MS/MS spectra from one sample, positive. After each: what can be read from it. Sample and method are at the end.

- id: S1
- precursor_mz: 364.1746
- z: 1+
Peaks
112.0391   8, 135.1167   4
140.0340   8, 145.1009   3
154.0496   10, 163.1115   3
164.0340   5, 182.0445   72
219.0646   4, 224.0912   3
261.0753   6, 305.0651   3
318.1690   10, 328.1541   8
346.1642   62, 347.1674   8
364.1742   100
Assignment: Likely formula C19H25NO6 ([M+H]+, ion C19H26NO6+). tR 213 s.
Annotated peaks: m/z 112.0391 C5H6NO2+; m/z 135.1167 C10H15+; m/z 140.0340 C6H6NO3+; m/z 145.1009 C11H13+; m/z 154.0496 C7H8NO3+; m/z 163.1115 C11H15O+; m/z 164.0340 C8H6NO3+; m/z 182.0445 C8H8NO4+; m/z 219.0646 C12H11O4+; m/z 224.0912 C11H14NO4+; m/z 261.0753 C14H13O5+; m/z 318.1690 C18H24NO4+ loss of CH2O2; m/z 328.1541 C19H22NO4+ loss of 2 H2O; m/z 346.1642 C19H24NO5+ loss of H2O; m/z 364.1742 C19H26NO6+ (precursor)

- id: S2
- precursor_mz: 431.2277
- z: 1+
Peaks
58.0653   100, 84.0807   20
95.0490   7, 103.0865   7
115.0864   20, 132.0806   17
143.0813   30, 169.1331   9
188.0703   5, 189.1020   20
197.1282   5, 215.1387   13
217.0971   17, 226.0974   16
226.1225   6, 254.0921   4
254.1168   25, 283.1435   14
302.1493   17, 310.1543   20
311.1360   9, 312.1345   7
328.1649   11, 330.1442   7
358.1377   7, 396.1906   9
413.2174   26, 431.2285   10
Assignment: Likely formula C22H30N4O5 ([M+H]+, ion C22H31N4O5+). Class: Carboxylic acids and derivatives. tR 213 s.
Structure candidates for C22H30N4O5 [M+H]+, most likely first: CC1C(=O)NC(CC(C)(C)O)C(=O)N(C)C(=Cc2ccccc2)C(=O)NCC(=O)N1C (in silico) 13%; not listed 87%
Annotated peaks: m/z 58.0653 C3H8N+; m/z 84.0807 C5H10N+; m/z 95.0490 C6H7O+; m/z 103.0865 C4H11N2O+; m/z 115.0864 C5H11N2O+; m/z 132.0806 C9H10N+; m/z 143.0813 C6H11N2O2+; m/z 169.1331 C9H17N2O+; m/z 188.0703 C11H10NO2+; m/z 189.1020 C11H13N2O+; m/z 197.1282 C10H17N2O2+; m/z 215.1387 C10H19N2O3+; m/z 217.0971 C12H13N2O2+; m/z 226.0974 C13H12N3O+; m/z 226.1225 C15H16NO+; m/z 254.0921 C14H12N3O2+; m/z 254.1168 C16H16NO2+; m/z 283.1435 C17H19N2O2+; m/z 302.1493 C16H20N3O3+; m/z 310.1543 C18H20N3O2+; m/z 312.1345 C17H18N3O3+; m/z 328.1649 C18H22N3O3+; m/z 330.1442 C17H20N3O4+; m/z 396.1906 C22H26N3O4+ loss of H2O + NH3; m/z 413.2174 C22H29N4O4+ loss of H2O; m/z 431.2285 C22H31N4O5+ (precursor)

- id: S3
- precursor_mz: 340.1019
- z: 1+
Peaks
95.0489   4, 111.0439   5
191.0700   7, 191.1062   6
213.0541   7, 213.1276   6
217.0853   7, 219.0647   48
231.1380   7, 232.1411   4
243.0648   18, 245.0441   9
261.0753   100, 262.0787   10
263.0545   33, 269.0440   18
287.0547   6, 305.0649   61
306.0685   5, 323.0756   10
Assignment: The ion is C15H18NO8+. tR 214 s.
Annotated peaks: m/z 95.0489 C6H7O+; m/z 111.0439 C6H7O2+; m/z 191.0700 C11H11O3+; m/z 191.1062 C12H15O2+; m/z 213.0541 C13H9O3+; m/z 217.0853 C13H13O3+; m/z 219.0647 C12H11O4+; m/z 243.0648 C14H11O4+ loss of CH7NO4; m/z 245.0441 C13H9O5+ loss of C2H9NO3; m/z 261.0753 C14H13O5+ loss of CH5NO3; m/z 263.0545 C13H11O6+ loss of C2H7NO2; m/z 269.0440 C15H9O5+ loss of H9NO3; m/z 287.0547 C15H11O6+ loss of 2 H2O + NH3; m/z 305.0649 C15H13O7+ loss of H2O + NH3; m/z 323.0756 C15H15O8+ loss of NH3

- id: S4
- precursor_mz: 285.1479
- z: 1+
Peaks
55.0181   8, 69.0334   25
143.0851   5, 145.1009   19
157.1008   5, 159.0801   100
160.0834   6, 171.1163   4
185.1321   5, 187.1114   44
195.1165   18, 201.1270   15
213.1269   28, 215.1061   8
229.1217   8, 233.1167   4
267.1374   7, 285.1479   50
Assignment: The ion is C18H21O3+. tR 214 s.
Annotated peaks: m/z 55.0181 C3H3O+; m/z 69.0334 C4H5O+; m/z 143.0851 C11H11+; m/z 145.1009 C11H13+; m/z 157.1008 C12H13+; m/z 159.0801 C11H11O+; m/z 171.1163 C13H15+; m/z 185.1321 C14H17+; m/z 187.1114 C13H15O+ loss of C5H6O2; m/z 195.1165 C15H15+ loss of C3H6O3; m/z 201.1270 C14H17O+ loss of C4H4O2; m/z 213.1269 C15H17O+ loss of C3H4O2; m/z 215.1061 C14H15O2+ loss of C4H6O; m/z 229.1217 C15H17O2+ loss of C3H4O; m/z 233.1167 C14H17O3+ loss of C4H4; m/z 267.1374 C18H19O2+ loss of H2O; m/z 285.1479 C18H21O3+ (precursor)

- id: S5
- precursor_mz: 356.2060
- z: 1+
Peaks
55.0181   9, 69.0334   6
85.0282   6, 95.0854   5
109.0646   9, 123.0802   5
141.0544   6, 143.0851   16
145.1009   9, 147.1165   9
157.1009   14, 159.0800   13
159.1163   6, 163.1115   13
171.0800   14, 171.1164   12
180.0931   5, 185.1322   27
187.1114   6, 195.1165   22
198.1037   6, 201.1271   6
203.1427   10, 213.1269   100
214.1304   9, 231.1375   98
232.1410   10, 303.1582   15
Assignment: Likely formula C18H26O6 ([M+NH4]+, ion C18H30NO6+). tR 214 s.
Annotated peaks: m/z 55.0181 C3H3O+; m/z 69.0334 C4H5O+; m/z 85.0282 C4H5O2+; m/z 95.0854 C7H11+; m/z 109.0646 C7H9O+; m/z 123.0802 C8H11O+; m/z 141.0544 C7H9O3+; m/z 143.0851 C11H11+; m/z 145.1009 C11H13+; m/z 157.1009 C12H13+; m/z 159.0800 C11H11O+; m/z 159.1163 C12H15+; m/z 163.1115 C11H15O+; m/z 171.0800 C12H11O+; m/z 171.1164 C13H15+; m/z 185.1322 C14H17+; m/z 187.1114 C13H15O+; m/z 195.1165 C15H15+; m/z 203.1427 C14H19O+; m/z 213.1269 C15H17O+; m/z 231.1375 C15H19O2+; m/z 303.1582 C18H23O4+ loss of 2 H2O + NH3

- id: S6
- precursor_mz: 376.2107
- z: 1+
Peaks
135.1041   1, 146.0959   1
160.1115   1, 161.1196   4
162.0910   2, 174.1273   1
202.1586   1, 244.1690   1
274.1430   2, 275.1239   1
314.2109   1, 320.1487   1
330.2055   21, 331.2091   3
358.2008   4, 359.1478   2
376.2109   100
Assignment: Best ion formula, uncertain: C21H30NO5+. tR 215 s.
Structure candidates for C21H29NO5 [M+H]+, most likely first: CCC1C2C(CCCN3C(C4CCC(=O)O4)CCC23)OC12C=C(C)C(=O)O2 20%; not listed 80%
Annotated peaks: m/z 146.0959 C10H12N+; m/z 160.1115 C11H14N+; m/z 161.1196 C11H15N+•; m/z 162.0910 C10H12NO+; m/z 174.1273 C12H16N+; m/z 202.1586 C14H20N+; m/z 244.1690 C16H22NO+; m/z 274.1430 C16H20NO3+; m/z 314.2109 C20H28NO2+ loss of CH2O3; m/z 320.1487 C17H22NO5+ loss of C4H8; m/z 330.2055 C20H28NO3+ loss of CH2O2; m/z 358.2008 C21H28NO4+ loss of H2O; m/z 376.2109 C21H30NO5+ (precursor)

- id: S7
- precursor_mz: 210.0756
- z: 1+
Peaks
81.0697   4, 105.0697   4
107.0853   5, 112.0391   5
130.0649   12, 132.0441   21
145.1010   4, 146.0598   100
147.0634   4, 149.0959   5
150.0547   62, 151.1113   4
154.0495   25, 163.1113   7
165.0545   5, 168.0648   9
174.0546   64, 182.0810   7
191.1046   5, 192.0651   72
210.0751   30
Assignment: Likely formula C10H11NO4 ([M+H]+, ion C10H12NO4+). tR 216 s.
Annotated peaks: m/z 81.0697 C6H9+; m/z 105.0697 C8H9+; m/z 107.0853 C8H11+; m/z 112.0391 C5H6NO2+ loss of C5H6O2; m/z 130.0649 C9H8N+ loss of CH4O4; m/z 132.0441 C8H6NO+ loss of C2H6O3; m/z 146.0598 C9H8NO+ loss of CH2O2 + H2O; m/z 150.0547 C8H8NO2+ loss of C2H4O2; m/z 154.0495 C7H8NO3+ loss of C3H4O; m/z 165.0545 C9H9O3+ loss of CH3NO; m/z 168.0648 C8H10NO3+ loss of C2H2O; m/z 174.0546 C10H8NO2+ loss of 2 H2O; m/z 182.0810 C9H12NO3+ loss of CO; m/z 192.0651 C10H10NO3+ loss of H2O; m/z 210.0751 C10H12NO4+ (precursor)

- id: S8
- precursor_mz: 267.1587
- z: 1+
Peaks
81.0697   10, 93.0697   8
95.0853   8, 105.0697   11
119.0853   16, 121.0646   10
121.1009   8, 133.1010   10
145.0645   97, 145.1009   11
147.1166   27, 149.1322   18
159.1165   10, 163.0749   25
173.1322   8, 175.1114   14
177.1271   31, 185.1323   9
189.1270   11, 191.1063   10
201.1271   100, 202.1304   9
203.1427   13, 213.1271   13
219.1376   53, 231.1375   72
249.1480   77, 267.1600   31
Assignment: Likely formula C15H22O4 ([M+H]+, ion C15H23O4+). tR 217 s.
Annotated peaks: m/z 81.0697 C6H9+; m/z 93.0697 C7H9+; m/z 95.0853 C7H11+; m/z 105.0697 C8H9+; m/z 119.0853 C9H11+; m/z 121.0646 C8H9O+; m/z 145.0645 C10H9O+; m/z 145.1009 C11H13+; m/z 149.1322 C11H17+; m/z 159.1165 C12H15+; m/z 163.0749 C10H11O2+; m/z 173.1322 C13H17+ loss of C2H6O4; m/z 175.1114 C12H15O+ loss of C3H8O3; m/z 177.1271 C12H17O+ loss of C3H6O3; m/z 185.1323 C14H17+ loss of CH6O4; m/z 189.1270 C13H17O+ loss of C2H6O3; m/z 191.1063 C12H15O2+ loss of C3H8O2; m/z 201.1271 C14H17O+ loss of CH6O3; m/z 203.1427 C14H19O+ loss of CH2O2 + H2O; m/z 213.1271 C15H17O+ loss of 3 H2O; m/z 219.1376 C14H19O2+ loss of CH4O2; m/z 231.1375 C15H19O2+ loss of 2 H2O; m/z 249.1480 C15H21O3+ loss of H2O; m/z 267.1600 C15H23O4+ (precursor)

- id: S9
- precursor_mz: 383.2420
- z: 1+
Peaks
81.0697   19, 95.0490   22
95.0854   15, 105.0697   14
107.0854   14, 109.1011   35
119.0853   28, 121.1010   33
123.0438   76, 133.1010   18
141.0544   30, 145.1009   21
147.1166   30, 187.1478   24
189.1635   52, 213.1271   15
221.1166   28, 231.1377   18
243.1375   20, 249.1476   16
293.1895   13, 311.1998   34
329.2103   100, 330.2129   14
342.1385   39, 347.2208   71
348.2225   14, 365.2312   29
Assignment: The ion is C21H35O6+. Class: Prenol lipids. tR 217 s.
Annotated peaks: m/z 81.0697 C6H9+; m/z 95.0490 C6H7O+; m/z 95.0854 C7H11+; m/z 105.0697 C8H9+; m/z 107.0854 C8H11+; m/z 109.1011 C8H13+; m/z 119.0853 C9H11+; m/z 123.0438 C7H7O2+; m/z 141.0544 C7H9O3+; m/z 145.1009 C11H13+; m/z 187.1478 C14H19+; m/z 189.1635 C14H21+; m/z 221.1166 C13H17O3+; m/z 249.1476 C15H21O3+; m/z 293.1895 C21H25O+ loss of H10O5; m/z 311.1998 C21H27O2+ loss of H8O4; m/z 329.2103 C21H29O3+ loss of 3 H2O; m/z 347.2208 C21H31O4+ loss of 2 H2O; m/z 365.2312 C21H33O5+ loss of H2O

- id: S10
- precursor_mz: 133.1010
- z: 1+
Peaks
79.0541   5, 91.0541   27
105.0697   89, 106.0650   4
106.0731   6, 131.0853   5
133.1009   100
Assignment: The ion is C10H13+. tR 218 s.
Annotated peaks: m/z 79.0541 C6H7+ loss of C4H6; m/z 91.0541 C7H7+ loss of C3H6; m/z 105.0697 C8H9+ loss of C2H4

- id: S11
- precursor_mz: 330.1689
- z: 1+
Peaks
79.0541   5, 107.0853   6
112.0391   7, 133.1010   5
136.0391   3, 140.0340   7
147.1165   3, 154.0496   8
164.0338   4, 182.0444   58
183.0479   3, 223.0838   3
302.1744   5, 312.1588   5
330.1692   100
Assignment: The ion is C19H24NO4+. tR 220 s.
Annotated peaks: m/z 79.0541 C6H7+; m/z 107.0853 C8H11+; m/z 112.0391 C5H6NO2+; m/z 136.0391 C7H6NO2+; m/z 140.0340 C6H6NO3+; m/z 154.0496 C7H8NO3+; m/z 164.0338 C8H6NO3+; m/z 182.0444 C8H8NO4+; m/z 302.1744 C18H24NO3+ loss of CO; m/z 312.1588 C19H22NO3+ loss of H2O; m/z 330.1692 C19H24NO4+ (precursor)

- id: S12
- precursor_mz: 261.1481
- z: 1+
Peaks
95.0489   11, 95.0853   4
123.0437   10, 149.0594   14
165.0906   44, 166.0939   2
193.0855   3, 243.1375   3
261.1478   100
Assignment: The ion is C16H21O3+. tR 220 s.
Annotated peaks: m/z 95.0489 C6H7O+; m/z 95.0853 C7H11+; m/z 123.0437 C7H7O2+; m/z 149.0594 C9H9O2+; m/z 165.0906 C10H13O2+ loss of C6H8O; m/z 193.0855 C11H13O3+ loss of C5H8; m/z 243.1375 C16H19O2+ loss of H2O; m/z 261.1478 C16H21O3+ (precursor)

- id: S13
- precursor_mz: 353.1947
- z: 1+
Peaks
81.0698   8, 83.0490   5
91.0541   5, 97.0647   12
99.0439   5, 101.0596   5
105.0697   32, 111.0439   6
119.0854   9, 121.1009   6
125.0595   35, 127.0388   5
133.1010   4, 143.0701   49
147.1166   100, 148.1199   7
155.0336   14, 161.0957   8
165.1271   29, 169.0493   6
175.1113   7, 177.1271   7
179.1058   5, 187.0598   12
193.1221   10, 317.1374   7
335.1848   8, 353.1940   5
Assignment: Best ion formula, uncertain: C19H29O6+. tR 220 s.
Annotated peaks: m/z 81.0698 C6H9+; m/z 83.0490 C5H7O+; m/z 91.0541 C7H7+; m/z 97.0647 C6H9O+; m/z 99.0439 C5H7O2+; m/z 101.0596 C5H9O2+; m/z 105.0697 C8H9+; m/z 111.0439 C6H7O2+; m/z 119.0854 C9H11+; m/z 125.0595 C7H9O2+; m/z 127.0388 C6H7O3+; m/z 143.0701 C7H11O3+; m/z 155.0336 C7H7O4+; m/z 161.0957 C11H13O+; m/z 165.1271 C11H17O+; m/z 169.0493 C8H9O4+; m/z 175.1113 C12H15O+; m/z 177.1271 C12H17O+; m/z 179.1058 C11H15O2+; m/z 187.0598 C8H11O5+; m/z 193.1221 C12H17O2+; m/z 335.1848 C19H27O5+ loss of H2O; m/z 353.1940 C19H29O6+ (precursor)

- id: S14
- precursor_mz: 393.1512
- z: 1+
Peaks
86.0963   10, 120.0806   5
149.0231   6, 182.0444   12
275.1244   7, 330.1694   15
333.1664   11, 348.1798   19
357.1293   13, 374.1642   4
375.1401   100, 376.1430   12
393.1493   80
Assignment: Likely formula C18H26O8 ([M+Na]+, ion C18H26NaO8+). tR 222 s.
Annotated peaks: m/z 149.0231 C8H5O3+; m/z 275.1244 C14H20NaO4+; m/z 375.1401 C18H24NaO7+ loss of H2O; m/z 393.1493 C18H26NaO8+ (precursor)

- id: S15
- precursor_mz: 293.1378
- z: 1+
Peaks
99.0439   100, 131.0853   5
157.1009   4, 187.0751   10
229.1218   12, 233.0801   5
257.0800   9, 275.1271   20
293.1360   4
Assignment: Likely formula C16H20O5 ([M+H]+, ion C16H21O5+). tR 222 s.
Annotated peaks: m/z 99.0439 C5H7O2+; m/z 131.0853 C10H11+; m/z 157.1009 C12H13+; m/z 187.0751 C12H11O2+; m/z 229.1218 C15H17O2+ loss of CH2O2 + H2O; m/z 233.0801 C13H13O4+ loss of C3H8O; m/z 275.1271 C16H19O4+ loss of H2O; m/z 293.1360 C16H21O5+ (precursor)

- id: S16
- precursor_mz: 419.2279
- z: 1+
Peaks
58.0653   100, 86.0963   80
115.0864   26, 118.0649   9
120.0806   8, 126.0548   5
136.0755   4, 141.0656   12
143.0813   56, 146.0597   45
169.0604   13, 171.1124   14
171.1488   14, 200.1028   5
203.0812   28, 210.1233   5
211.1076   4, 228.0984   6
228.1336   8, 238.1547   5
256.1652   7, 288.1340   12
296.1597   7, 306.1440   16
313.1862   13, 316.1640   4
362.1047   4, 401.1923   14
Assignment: Likely formula C21H30N4O5 ([M+H]+, ion C21H31N4O5+). Class: Carboxylic acids and derivatives. tR 222 s.
Annotated peaks: m/z 58.0653 C3H8N+; m/z 86.0963 C5H12N+; m/z 115.0864 C5H11N2O+; m/z 118.0649 C8H8N+; m/z 120.0806 C8H10N+; m/z 126.0548 C6H8NO2+; m/z 136.0755 C8H10NO+; m/z 141.0656 C6H9N2O2+; m/z 143.0813 C6H11N2O2+; m/z 146.0597 C9H8NO+; m/z 169.0604 C7H9N2O3+; m/z 171.1124 C8H15N2O2+; m/z 171.1488 C9H19N2O+; m/z 200.1028 C8H14N3O3+; m/z 203.0812 C11H11N2O2+; m/z 210.1233 C10H16N3O2+; m/z 211.1076 C10H15N2O3+; m/z 228.1336 C10H18N3O3+; m/z 238.1547 C12H20N3O2+; m/z 256.1652 C12H22N3O3+; m/z 288.1340 C15H18N3O3+; m/z 296.1597 C14H22N3O4+; m/z 306.1440 C15H20N3O4+; m/z 313.1862 C14H25N4O4+; m/z 316.1640 C17H22N3O3+

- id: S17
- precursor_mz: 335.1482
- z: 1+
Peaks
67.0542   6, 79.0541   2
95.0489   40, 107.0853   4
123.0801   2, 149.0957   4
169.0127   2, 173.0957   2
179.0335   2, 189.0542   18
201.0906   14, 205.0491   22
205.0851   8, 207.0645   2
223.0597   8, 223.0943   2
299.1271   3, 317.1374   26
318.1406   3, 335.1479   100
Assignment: The ion is C18H23O6+. tR 223 s.
Annotated peaks: m/z 67.0542 C5H7+; m/z 79.0541 C6H7+; m/z 95.0489 C6H7O+; m/z 107.0853 C8H11+; m/z 123.0801 C8H11O+; m/z 149.0957 C10H13O+; m/z 169.0127 C7H5O5+; m/z 173.0957 C12H13O+; m/z 179.0335 C9H7O4+; m/z 189.0542 C11H9O3+; m/z 201.0906 C13H13O2+; m/z 205.0491 C11H9O4+; m/z 205.0851 C12H13O3+; m/z 207.0645 C11H11O4+; m/z 223.0597 C11H11O5+; m/z 299.1271 C18H19O4+ loss of 2 H2O; m/z 317.1374 C18H21O5+ loss of H2O; m/z 335.1479 C18H23O6+ (precursor)

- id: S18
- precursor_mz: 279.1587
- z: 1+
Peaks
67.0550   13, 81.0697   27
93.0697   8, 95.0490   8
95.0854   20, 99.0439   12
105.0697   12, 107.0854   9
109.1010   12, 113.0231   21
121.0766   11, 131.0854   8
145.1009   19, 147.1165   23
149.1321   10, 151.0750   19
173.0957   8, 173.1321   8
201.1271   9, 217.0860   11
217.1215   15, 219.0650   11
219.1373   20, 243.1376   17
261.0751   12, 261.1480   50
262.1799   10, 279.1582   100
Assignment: The ion is C16H23O4+. tR 224 s.
Annotated peaks: m/z 67.0550 C5H7+; m/z 81.0697 C6H9+; m/z 93.0697 C7H9+; m/z 95.0490 C6H7O+; m/z 95.0854 C7H11+; m/z 99.0439 C5H7O2+; m/z 105.0697 C8H9+; m/z 107.0854 C8H11+; m/z 109.1010 C8H13+; m/z 113.0231 C5H5O3+; m/z 131.0854 C10H11+; m/z 145.1009 C11H13+; m/z 149.1321 C11H17+; m/z 151.0750 C9H11O2+; m/z 173.0957 C12H13O+; m/z 173.1321 C13H17+; m/z 201.1271 C14H17O+ loss of C2H6O3; m/z 217.0860 C13H13O3+ loss of C3H10O; m/z 217.1215 C14H17O2+ loss of C2H6O2; m/z 219.1373 C14H19O2+ loss of C2H4O2; m/z 243.1376 C16H19O2+ loss of 2 H2O; m/z 261.1480 C16H21O3+ loss of H2O; m/z 279.1582 C16H23O4+ (precursor)

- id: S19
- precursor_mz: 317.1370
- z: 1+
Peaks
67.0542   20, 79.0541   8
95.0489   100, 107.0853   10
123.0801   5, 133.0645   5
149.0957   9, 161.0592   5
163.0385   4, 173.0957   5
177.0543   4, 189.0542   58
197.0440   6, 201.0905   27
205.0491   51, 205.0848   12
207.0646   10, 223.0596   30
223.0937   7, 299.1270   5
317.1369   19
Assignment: Best ion formula, uncertain: C18H21O5+. Co-elutes with S17, which gives this ion as a fragment: possibly formed in the source. tR 224 s.
Annotated peaks: m/z 67.0542 C5H7+; m/z 79.0541 C6H7+; m/z 95.0489 C6H7O+; m/z 107.0853 C8H11+; m/z 123.0801 C8H11O+; m/z 133.0645 C9H9O+; m/z 149.0957 C10H13O+; m/z 161.0592 C10H9O2+; m/z 163.0385 C9H7O3+; m/z 173.0957 C12H13O+; m/z 177.0543 C10H9O3+; m/z 189.0542 C11H9O3+; m/z 197.0440 C9H9O5+; m/z 201.0905 C13H13O2+; m/z 205.0491 C11H9O4+; m/z 205.0848 C12H13O3+; m/z 207.0646 C11H11O4+; m/z 223.0596 C11H11O5+ loss of C7H10; m/z 299.1270 C18H19O4+ loss of H2O; m/z 317.1369 C18H21O5+ (precursor)

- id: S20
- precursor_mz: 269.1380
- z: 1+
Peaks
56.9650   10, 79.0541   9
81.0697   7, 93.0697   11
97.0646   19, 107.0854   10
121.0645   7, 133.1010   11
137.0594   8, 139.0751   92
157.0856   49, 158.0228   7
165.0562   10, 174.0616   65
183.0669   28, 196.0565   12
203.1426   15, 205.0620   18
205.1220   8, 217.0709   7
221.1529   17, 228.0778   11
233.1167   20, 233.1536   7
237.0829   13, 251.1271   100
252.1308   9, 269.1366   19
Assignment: Likely formula C14H20O5 ([M+H]+, ion C14H21O5+). tR 224 s.
Annotated peaks: m/z 79.0541 C6H7+; m/z 81.0697 C6H9+; m/z 93.0697 C7H9+; m/z 97.0646 C6H9O+; m/z 107.0854 C8H11+; m/z 121.0645 C8H9O+; m/z 137.0594 C8H9O2+; m/z 139.0751 C8H11O2+; m/z 157.0856 C8H13O3+; m/z 205.1220 C13H17O2+ loss of CH2O2 + H2O; m/z 233.1167 C14H17O3+ loss of 2 H2O; m/z 251.1271 C14H19O4+ loss of H2O; m/z 269.1366 C14H21O5+ (precursor)

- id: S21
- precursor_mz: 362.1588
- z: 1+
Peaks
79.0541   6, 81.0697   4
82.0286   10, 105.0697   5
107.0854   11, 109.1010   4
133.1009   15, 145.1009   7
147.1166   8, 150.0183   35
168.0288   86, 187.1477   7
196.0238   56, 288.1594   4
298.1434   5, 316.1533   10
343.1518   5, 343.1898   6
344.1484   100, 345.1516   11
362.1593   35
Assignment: Likely formula C19H23NO6 ([M+H]+, ion C19H24NO6+). tR 226 s.
Annotated peaks: m/z 79.0541 C6H7+; m/z 81.0697 C6H9+; m/z 82.0286 C4H4NO+; m/z 105.0697 C8H9+; m/z 107.0854 C8H11+; m/z 109.1010 C8H13+; m/z 145.1009 C11H13+; m/z 150.0183 C7H4NO3+; m/z 168.0288 C7H6NO4+; m/z 187.1477 C14H19+; m/z 196.0238 C8H6NO5+; m/z 288.1594 C17H22NO3+ loss of C2H2O3; m/z 298.1434 C18H20NO3+ loss of CH2O2 + H2O; m/z 316.1533 C18H22NO4+ loss of CH2O2; m/z 344.1484 C19H22NO5+ loss of H2O; m/z 362.1593 C19H24NO6+ (precursor)

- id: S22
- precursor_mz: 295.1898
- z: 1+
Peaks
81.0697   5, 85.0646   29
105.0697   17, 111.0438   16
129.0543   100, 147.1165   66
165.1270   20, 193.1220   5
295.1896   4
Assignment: Likely formula C17H26O4 ([M+H]+, ion C17H27O4+). tR 226 s.
Annotated peaks: m/z 81.0697 C6H9+; m/z 85.0646 C5H9O+; m/z 105.0697 C8H9+; m/z 111.0438 C6H7O2+; m/z 129.0543 C6H9O3+; m/z 165.1270 C11H17O+; m/z 193.1220 C12H17O2+; m/z 295.1896 C17H27O4+ (precursor)

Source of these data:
Species: Alternaria
Instrument: Q Exactive
Sample metadata: extract: ethyl acetate; method: C18 reverse phase, positive ESI, Q Exactive; material: fungal culture extract; time: 3 weeks
Project: Chemical and Genetic Fungal Diversity
